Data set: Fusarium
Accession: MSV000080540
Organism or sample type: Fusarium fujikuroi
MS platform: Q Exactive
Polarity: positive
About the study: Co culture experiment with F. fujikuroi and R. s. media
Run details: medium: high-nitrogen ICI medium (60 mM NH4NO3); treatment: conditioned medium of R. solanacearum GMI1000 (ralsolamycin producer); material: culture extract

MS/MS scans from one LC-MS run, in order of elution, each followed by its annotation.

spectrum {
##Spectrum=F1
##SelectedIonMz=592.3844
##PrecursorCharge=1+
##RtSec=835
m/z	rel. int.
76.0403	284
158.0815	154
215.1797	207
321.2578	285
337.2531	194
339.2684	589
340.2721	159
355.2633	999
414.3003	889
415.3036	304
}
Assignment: Ion C33H54NO8+, likely [M+H]+ of C33H53NO8; structure open. Class: Steroids and steroid derivatives.
Assigned peaks: 414.3003 C26H40NO3+; 355.2633 C24H35O2+; 339.2684 C24H35O+; 337.2531 C24H33O+; 321.2578 C24H33+; 215.1797 C16H23+; 158.0815 C7H12NO3+; 76.0403 C2H6NO2+

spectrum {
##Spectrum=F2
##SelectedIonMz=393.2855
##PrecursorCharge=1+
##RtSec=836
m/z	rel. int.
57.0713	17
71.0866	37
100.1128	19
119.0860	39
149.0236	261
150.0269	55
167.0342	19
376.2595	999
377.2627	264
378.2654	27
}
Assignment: Best ion formula, uncertain: C21H37N4O3+.
Assigned peaks: 376.2595 C21H34N3O3+ (NH3 lost); 149.0236 C8H5O3+
Possible structures for C21H33N3O3 [M+NH4]+ (probability): 25% CC(C)(C)C(=O)Nc1cc(NC(=O)C(C)(C)C)cc(NC(=O)C(C)(C)C)c1; 75% something else

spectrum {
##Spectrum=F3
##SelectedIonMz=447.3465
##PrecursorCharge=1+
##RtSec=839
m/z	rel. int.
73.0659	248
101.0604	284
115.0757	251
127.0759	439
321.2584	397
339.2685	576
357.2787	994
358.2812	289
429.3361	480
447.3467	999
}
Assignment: The ion is C28H47O4+.
Assigned peaks: 447.3467 C28H47O4+ (precursor); 429.3361 C28H45O3+ (H2O lost); 357.2787 C24H37O2+ (C4H10O2 lost); 127.0759 C7H11O2+; 115.0757 C6H11O2+; 101.0604 C5H9O2+; 73.0659 C4H9O+

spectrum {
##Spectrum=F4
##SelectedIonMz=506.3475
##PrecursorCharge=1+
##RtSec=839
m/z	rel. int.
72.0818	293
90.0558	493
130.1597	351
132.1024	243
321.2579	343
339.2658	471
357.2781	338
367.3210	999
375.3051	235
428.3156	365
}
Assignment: Ion C29H48NO6+, likely [M+H]+ of C29H47NO6; structure open.
Assigned peaks: 428.3156 C27H42NO3+ (C2H6O3 lost); 375.3051 C28H39+; 367.3210 C23H43O3+; 132.1024 C6H14NO2+; 130.1597 C8H20N+; 90.0558 C3H8NO2+; 72.0818 C4H10N+

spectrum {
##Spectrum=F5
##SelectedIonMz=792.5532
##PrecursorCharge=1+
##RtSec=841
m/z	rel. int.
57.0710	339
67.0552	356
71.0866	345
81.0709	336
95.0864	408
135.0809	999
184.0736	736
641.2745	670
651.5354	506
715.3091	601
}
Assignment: The ion is C45H79NO8P+. Class: Glycerophospholipids.
Assigned peaks: 184.0736 C5H15NO4P+; 135.0809 C9H11O+; 95.0864 C7H11+; 81.0709 C6H9+; 71.0866 C5H11+; 67.0552 C5H7+; 57.0710 C4H9+

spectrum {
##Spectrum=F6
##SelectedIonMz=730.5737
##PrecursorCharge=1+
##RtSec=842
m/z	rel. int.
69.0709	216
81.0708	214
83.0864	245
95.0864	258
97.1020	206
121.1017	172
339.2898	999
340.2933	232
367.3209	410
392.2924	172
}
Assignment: The ion is C41H81NO7P+.
Assigned peaks: 392.2924 C20H43NO4P+; 367.3209 C23H43O3+; 339.2898 C21H39O3+; 121.1017 C9H13+; 97.1020 C7H13+; 95.0864 C7H11+; 83.0864 C6H11+; 81.0708 C6H9+; 69.0709 C5H9+

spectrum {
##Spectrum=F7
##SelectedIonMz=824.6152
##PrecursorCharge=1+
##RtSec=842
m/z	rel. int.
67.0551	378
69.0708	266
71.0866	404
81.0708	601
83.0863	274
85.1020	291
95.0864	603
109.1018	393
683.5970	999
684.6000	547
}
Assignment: The ion is C47H87NO8P+.
Assigned peaks: 683.5970 C45H79O4+; 109.1018 C8H13+; 95.0864 C7H11+; 85.1020 C6H13+; 83.0863 C6H11+; 81.0708 C6H9+; 71.0866 C5H11+; 69.0708 C5H9+; 67.0551 C5H7+

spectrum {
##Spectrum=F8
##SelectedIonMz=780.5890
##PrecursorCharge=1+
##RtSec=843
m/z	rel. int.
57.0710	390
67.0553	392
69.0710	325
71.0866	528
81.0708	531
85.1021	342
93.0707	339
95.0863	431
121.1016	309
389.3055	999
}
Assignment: The ion is C45H83NO7P+. Class: Glycerophospholipids.
Assigned peaks: 389.3055 C25H41O3+; 121.1016 C9H13+; 95.0863 C7H11+; 93.0707 C7H9+; 85.1021 C6H13+; 81.0708 C6H9+; 71.0866 C5H11+; 69.0710 C5H9+; 67.0553 C5H7+; 57.0710 C4H9+

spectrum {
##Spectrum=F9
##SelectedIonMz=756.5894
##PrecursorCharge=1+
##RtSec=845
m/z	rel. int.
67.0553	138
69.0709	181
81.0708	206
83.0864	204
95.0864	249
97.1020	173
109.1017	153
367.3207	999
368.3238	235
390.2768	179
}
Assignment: Ion C43H83NO7P+, likely [M+H]+ of C43H82NO7P; structure open. Class: Glycerophospholipids.
Assigned peaks: 390.2768 C20H41NO4P+; 367.3207 C23H43O3+; 109.1017 C8H13+; 97.1020 C7H13+; 95.0864 C7H11+; 83.0864 C6H11+; 81.0708 C6H9+; 69.0709 C5H9+; 67.0553 C5H7+

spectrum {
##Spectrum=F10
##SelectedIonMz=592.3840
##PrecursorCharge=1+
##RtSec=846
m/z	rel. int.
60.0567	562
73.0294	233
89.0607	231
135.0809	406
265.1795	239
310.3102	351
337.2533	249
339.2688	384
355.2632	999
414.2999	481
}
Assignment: Ion C33H54NO8+, likely [M+H]+ of C33H53NO8; structure open.
Assigned peaks: 414.2999 C26H40NO3+; 355.2632 C24H35O2+; 339.2688 C24H35O+; 337.2533 C24H33O+; 310.3102 C20H40NO+; 135.0809 C9H11O+; 73.0294 C3H5O2+

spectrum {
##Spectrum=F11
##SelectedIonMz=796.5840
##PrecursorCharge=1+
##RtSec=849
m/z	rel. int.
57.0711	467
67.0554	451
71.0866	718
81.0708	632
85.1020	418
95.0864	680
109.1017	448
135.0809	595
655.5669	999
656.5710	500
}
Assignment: Level 3: PE 40:4 | C45H82NO8P | [M+H]+.
Assigned peaks: 655.5669 C43H75O4+; 135.0809 C9H11O+; 109.1017 C8H13+; 95.0864 C7H11+; 85.1020 C6H13+; 81.0708 C6H9+; 71.0866 C5H11+; 67.0554 C5H7+

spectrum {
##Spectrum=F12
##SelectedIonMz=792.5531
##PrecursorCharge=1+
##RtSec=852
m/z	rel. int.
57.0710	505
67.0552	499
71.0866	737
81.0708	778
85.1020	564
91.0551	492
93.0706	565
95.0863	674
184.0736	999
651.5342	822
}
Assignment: The ion is C45H79NO8P+.
Assigned peaks: 184.0736 C5H15NO4P+; 95.0863 C7H11+; 93.0706 C7H9+; 91.0551 C7H7+; 85.1020 C6H13+; 81.0708 C6H9+; 71.0866 C5H11+; 67.0552 C5H7+; 57.0710 C4H9+
